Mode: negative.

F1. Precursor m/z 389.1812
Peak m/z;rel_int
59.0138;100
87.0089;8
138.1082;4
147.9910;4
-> Ion formula C18H29O9-; adduct and structure open. Confidence 0.94. Retention time: 3.7 min. Energy setting: 30.
Peak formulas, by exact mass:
- 87.0089: C3H3O3-
- 59.0138: C2H3O2-

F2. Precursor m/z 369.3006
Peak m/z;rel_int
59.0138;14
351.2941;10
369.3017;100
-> Ion formula C22H41O4-; adduct and structure open. Confidence 0.99. Retention time: 3.8 min. Energy setting: 30.
Peak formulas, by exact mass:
- 369.3017: precursor
- 59.0138: C2H3O2-
Possible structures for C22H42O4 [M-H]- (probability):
- 0.18 Docosanedioate, O=C(O)CCCCCCCCCCCCCCCCCCCCC(=O)O
- 0.82 not listed

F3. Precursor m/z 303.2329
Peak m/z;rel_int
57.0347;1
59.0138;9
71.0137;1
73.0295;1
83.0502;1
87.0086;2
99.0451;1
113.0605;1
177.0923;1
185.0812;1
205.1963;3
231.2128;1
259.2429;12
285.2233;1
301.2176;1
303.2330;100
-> Ion formula C20H31O2-; adduct and structure open. Confidence 0.96. Retention time: 4.1 min. Energy setting: 30.
Peak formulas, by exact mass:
- 303.2330: precursor
- 285.2233: C20H29O- loss of H2O
- 259.2429: C19H31- loss of CO2
- 205.1963: C15H25- loss of C5H6O2
- 177.0923: C11H13O2-
- 113.0605: C6H9O2-
- 99.0451: C5H7O2-
- 83.0502: C5H7O-
- 73.0295: C3H5O2-
- 71.0137: C3H3O2-
- 59.0138: C2H3O2-
- 57.0347: C3H5O-

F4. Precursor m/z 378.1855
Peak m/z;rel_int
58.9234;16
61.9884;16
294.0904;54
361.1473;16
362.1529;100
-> No annotation. Retention time: 4.1 min. Energy setting: 30.

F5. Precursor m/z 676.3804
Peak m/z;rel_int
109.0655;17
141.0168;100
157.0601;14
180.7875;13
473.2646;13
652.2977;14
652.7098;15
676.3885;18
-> No annotation. Retention time: 3.8 min. Energy setting: 30.

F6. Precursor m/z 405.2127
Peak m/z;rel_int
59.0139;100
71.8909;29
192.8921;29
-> Ion formula C19H33O9-; adduct and structure open. This ion alone may not settle the call. Confidence 0.90. Retention time: 3.8 min. Energy setting: 30.
Peak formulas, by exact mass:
- 59.0139: C2H3O2-

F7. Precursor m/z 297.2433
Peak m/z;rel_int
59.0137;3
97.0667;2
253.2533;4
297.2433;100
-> Ion formula C18H33O3-; adduct and structure open. Confidence 0.98. Retention time: 3.6 min. Energy setting: 30.
Peak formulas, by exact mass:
- 297.2433: precursor
- 253.2533: C17H33O- loss of CO2
- 97.0667: C6H9O-
- 59.0137: C2H3O2-
Possible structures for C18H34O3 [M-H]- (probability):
- 0.18 3-pentadecyloxirane-2-carboxylic acid, CCCCCCCCCCCCCCCC1OC1C(=O)O
- 0.82 not listed

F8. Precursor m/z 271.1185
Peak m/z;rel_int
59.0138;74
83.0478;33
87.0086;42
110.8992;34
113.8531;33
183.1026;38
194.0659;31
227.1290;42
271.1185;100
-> Ion formula C13H19O6-; adduct and structure open. Confidence 0.99. Retention time: 3.9 min. Energy setting: 30.
Peak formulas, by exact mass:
- 271.1185: precursor
- 227.1290: C12H19O4- loss of CO2
- 183.1026: C10H15O3- loss of C3H4O3
- 87.0086: C3H3O3-
- 59.0138: C2H3O2-

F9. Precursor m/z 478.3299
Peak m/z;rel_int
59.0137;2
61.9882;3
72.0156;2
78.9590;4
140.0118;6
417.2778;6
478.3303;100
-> Ion formula C24H49NO6P-; adduct and structure open. Class: Glycerophospholipids. Confidence 0.98. Retention time: 4.3 min. Energy setting: 30.
Peak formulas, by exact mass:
- 478.3303: precursor
- 417.2778: C22H42O5P- loss of C2H7NO
- 140.0118: C2H7NO4P-
- 78.9590: O3P-
- 59.0137: C2H3O2-

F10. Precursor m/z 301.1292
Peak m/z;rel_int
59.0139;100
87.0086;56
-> Ion formula C14H21O7-; adduct and structure open. Confidence 0.90. Retention time: 4.1 min. Energy setting: 30.
Peak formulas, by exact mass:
- 87.0086: C3H3O3-
- 59.0139: C2H3O2-

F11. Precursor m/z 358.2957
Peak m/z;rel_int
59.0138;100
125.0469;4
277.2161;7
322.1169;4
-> Ion formula C20H40NO4-; adduct and structure open. Confidence 0.98. Retention time: 3.8 min. Energy setting: 30.
Peak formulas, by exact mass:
- 59.0138: C2H3O2-

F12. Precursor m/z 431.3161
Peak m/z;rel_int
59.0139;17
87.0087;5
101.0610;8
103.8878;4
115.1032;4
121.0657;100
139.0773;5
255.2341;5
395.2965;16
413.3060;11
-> Likely formula C27H44O4 ([M-H]-, ion C27H43O4-). Confidence 0.97. Retention time: 4.0 min. Energy setting: 30.
Peak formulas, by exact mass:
- 413.3060: C27H41O3- loss of H2O
- 395.2965: C27H39O2- loss of 2 H2O
- 139.0773: C8H11O2-
- 121.0657: C8H9O-
- 101.0610: C5H9O2-
- 87.0087: C3H3O3-
- 59.0139: C2H3O2-
Possible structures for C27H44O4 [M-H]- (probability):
- 0.10 CC(C)CC=CC(C)C1CCC2C3CC(O)C4(O)CC(O)CC(=O)C4(C)C3CCC12C
- 0.07 C=C1C(=CC=C2CCCC3(C)C2CCC3C(C)CCC(O)C(C)C)CC(O)(O)CC1O
- 0.05 C=C1C(=CC=C2CC(O)CC3(C)C2CCC3C(C)CCCC(C)(C)O)CC(O)CC1O
- 0.78 not listed

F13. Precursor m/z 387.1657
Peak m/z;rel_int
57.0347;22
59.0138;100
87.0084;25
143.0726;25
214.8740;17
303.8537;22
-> Ion formula C18H27O9-; adduct and structure open. Confidence 0.99. Retention time: 3.9 min. Energy setting: 30.
Peak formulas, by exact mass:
- 87.0084: C3H3O3-
- 59.0138: C2H3O2-
- 57.0347: C3H5O-

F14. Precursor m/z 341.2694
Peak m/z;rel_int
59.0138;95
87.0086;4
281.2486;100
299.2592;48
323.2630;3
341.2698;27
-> Ion formula C20H37O4-; adduct and structure open. Confidence 1.00. Retention time: 3.8 min. Energy setting: 30.
Peak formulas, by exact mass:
- 341.2698: precursor
- 299.2592: C18H35O3- loss of C2H2O
- 281.2486: C18H33O2- loss of C2H4O2
- 87.0086: C3H3O3-
- 59.0138: C2H3O2-

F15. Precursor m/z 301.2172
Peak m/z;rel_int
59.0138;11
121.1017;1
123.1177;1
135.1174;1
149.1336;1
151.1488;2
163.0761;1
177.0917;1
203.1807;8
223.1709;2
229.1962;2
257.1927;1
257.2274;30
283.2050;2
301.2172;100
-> Lipid FA 20:5 (C20H30O2, [M-H]-); chains and positions are not fixed. Confidence 0.91. Retention time: 3.6 min. Energy setting: 30.
Peak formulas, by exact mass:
- 301.2172: precursor
- 257.2274: C19H29- loss of CO2
- 229.1962: C17H25- loss of C3H4O2
- 223.1709: C14H23O2- loss of C6H6
- 203.1807: C15H23- loss of C5H6O2
- 177.0917: C11H13O2-
- 151.1488: C11H19-
- 149.1336: C11H17-
- 121.1017: C9H13-
- 59.0138: C2H3O2-

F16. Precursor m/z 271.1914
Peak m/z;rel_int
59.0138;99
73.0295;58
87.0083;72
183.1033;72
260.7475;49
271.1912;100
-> Ion formula C15H27O4-; adduct and structure open. Confidence 0.92. Retention time: 4.3 min. Energy setting: 30.
Peak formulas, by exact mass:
- 271.1912: precursor
- 183.1033: C10H15O3- loss of C5H12O
- 87.0083: C3H3O3-
- 73.0295: C3H5O2-
- 59.0138: C2H3O2-

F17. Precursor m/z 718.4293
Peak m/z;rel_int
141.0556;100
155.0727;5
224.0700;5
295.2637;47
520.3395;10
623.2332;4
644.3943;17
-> Unassigned. Retention time: 4.0 min. Energy setting: 30.

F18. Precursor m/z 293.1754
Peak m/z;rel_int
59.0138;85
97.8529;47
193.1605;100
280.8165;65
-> Ion formula C17H25O4-; adduct and structure open. Confidence 0.98. Retention time: 4.0 min. Energy setting: 30.
Peak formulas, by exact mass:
- 193.1605: C13H21O-
- 59.0138: C2H3O2-

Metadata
Organism: Caenorhabditis elegans
MS platform: Thermo Orbitrap ID-X Tribrid
Study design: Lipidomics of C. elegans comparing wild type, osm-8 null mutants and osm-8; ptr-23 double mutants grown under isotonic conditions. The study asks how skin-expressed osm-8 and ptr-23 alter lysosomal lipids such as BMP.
Genotype: osm-8(dr170) mutant
Method: negative mode lipidomics, C18
Medium: NGM plates with OP50, 51 mM NaCl
Time: day 1 adult
Material: whole worms (day 1 adults)
Project: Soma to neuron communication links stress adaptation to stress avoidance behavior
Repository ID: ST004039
